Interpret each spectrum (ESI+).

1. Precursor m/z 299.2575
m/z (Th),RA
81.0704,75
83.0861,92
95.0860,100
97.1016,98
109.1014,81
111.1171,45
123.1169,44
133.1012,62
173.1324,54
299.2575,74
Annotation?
Ion formula C18H35O3+; adduct and structure open. Retention 416 s.
Peak assignments: 299.2575 C18H35O3+ precursor | 133.1012 C10H13+ (C8H22O3 lost) | 123.1169 C9H15+ (C9H20O3 lost) | 111.1171 C8H15+ (C10H20O3 lost) | 109.1014 C8H13+ (C10H22O3 lost) | 97.1016 C7H13+ | 95.0860 C7H11+ | 83.0861 C6H11+ | 81.0704 C6H9+

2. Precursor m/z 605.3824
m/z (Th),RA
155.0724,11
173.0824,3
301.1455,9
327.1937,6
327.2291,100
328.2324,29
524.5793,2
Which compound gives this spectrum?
Not annotated. Retention 424 s.

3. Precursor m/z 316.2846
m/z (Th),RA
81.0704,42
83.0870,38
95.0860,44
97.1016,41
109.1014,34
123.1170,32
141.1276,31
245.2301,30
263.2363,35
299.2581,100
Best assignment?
C18H38NO3+; most likely C18H34O3 as [M+NH4]+. No structure assigned. Likely class: Fatty Acyls. Retention 427 s.
Chance of each structure for C18H34O3 [M+NH4]+: FA 18:1+1O, CCCCCCCCC1OC1CCCCCCCC(=O)O, p=0.29 | 10-Oxooctadecanoic acid, CCCCCCCCC(=O)CCCCCCCCC(=O)O, p=0.25 | 9-Oxooctadecanoic acid, CCCCCCCCCC(=O)CCCCCCCC(=O)O, p=0.04 | something else, p=0.42
Peak assignments: 299.2581 C18H35O3+ (NH3 lost) | 141.1276 C9H17O+ (C9H21NO2 lost) | 123.1170 C9H15+ (C9H23NO3 lost) | 109.1014 C8H13+ | 97.1016 C7H13+ | 95.0860 C7H11+ | 81.0704 C6H9+

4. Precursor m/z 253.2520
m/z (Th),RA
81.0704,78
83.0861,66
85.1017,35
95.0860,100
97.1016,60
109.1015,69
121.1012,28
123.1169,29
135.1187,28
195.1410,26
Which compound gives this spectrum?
Ion formula C17H33O+; adduct and structure open. Retention 430 s.
Chance of each structure: Methyl hexadecanoate, CCCCCCCCCCCCCCCC(=O)OC as [M+H-H2O]+, p=0.06 | FA 17:0, CCCCCCCCCCCCCCCCC(=O)O as [M+H-H2O]+, p=0.06 | heptadec-10-en-2-one, CCCCCCC=CCCCCCCCC(C)=O as [M+H]+, p=0.05 | 4-hydroxyheptadecan-6-one, CCCCCCCCCCCC(=O)CC(O)CCC as [M+H-H2O]+, p=0.04 | something else, p=0.79
Peak assignments: 123.1169 C9H15+ (C8H18O lost) | 121.1012 C9H13+ (C8H20O lost) | 109.1015 C8H13+ (C9H20O lost) | 97.1016 C7H13+ (C10H20O lost) | 95.0860 C7H11+ (C10H22O lost) | 85.1017 C6H13+ (C11H20O lost) | 83.0861 C6H11+ (C11H22O lost) | 81.0704 C6H9+ (C11H24O lost)

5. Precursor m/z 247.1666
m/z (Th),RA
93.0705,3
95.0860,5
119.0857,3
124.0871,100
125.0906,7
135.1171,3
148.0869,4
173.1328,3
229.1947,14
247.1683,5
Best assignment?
Ion formula C12H19N6+; adduct and structure open. Retention 433 s.
Peak assignments: 247.1683 C12H19N6+ precursor | 148.0869 C8H10N3+ (C4H9N3 lost) | 124.0871 C6H10N3+ (C6H9N3 lost) | 95.0860 C7H11+ (C5H8N6 lost)

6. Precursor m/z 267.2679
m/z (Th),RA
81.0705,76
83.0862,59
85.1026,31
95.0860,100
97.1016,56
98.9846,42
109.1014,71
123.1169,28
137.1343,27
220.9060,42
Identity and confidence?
Ion formula C18H35O+; adduct and structure open. Retention 434 s.
Peak assignments: 123.1169 C9H15+ (C9H20O lost) | 109.1014 C8H13+ (C10H22O lost) | 97.1016 C7H13+ (C11H22O lost) | 95.0860 C7H11+ (C11H24O lost) | 83.0862 C6H11+ (C12H24O lost) | 81.0705 C6H9+ (C12H26O lost)

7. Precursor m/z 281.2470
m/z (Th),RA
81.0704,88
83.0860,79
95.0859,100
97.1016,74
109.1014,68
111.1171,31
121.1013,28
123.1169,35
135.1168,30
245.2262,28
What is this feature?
Ion formula C18H33O2+; adduct and structure open. Likely class: Fatty Acyls. Retention 435 s.
Peak assignments: 245.2262 C18H29+ (2 H2O lost) | 135.1168 C10H15+ (C8H18O2 lost) | 123.1169 C9H15+ (C9H18O2 lost) | 121.1013 C9H13+ (C9H20O2 lost) | 111.1171 C8H15+ (C10H18O2 lost) | 109.1014 C8H13+ (C10H20O2 lost) | 97.1016 C7H13+ (C11H20O2 lost) | 95.0859 C7H11+ (C11H22O2 lost) | 83.0860 C6H11+ (C12H22O2 lost) | 81.0704 C6H9+

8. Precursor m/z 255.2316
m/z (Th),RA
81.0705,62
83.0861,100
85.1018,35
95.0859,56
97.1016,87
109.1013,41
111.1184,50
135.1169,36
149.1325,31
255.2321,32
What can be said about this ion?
Ion formula C16H31O2+; adduct and structure open. Likely class: Fatty Acyls. Retention 443 s.
Peak assignments: 255.2321 C16H31O2+ precursor | 135.1169 C10H15+ (C6H16O2 lost) | 109.1013 C8H13+ (C8H18O2 lost) | 97.1016 C7H13+ (C9H18O2 lost) | 95.0859 C7H11+ (C9H20O2 lost) | 85.1018 C6H13+ (C10H18O2 lost) | 83.0861 C6H11+ (C10H20O2 lost) | 81.0705 C6H9+ (C10H22O2 lost)

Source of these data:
Mass spectrometer: Q Exactive
Study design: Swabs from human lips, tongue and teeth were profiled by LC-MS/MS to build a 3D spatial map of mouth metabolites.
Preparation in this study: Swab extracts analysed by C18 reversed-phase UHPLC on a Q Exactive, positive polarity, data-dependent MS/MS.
Method: C18 RP-UHPLC, Q Exactive, positive mode
Run type: standard
Dataset: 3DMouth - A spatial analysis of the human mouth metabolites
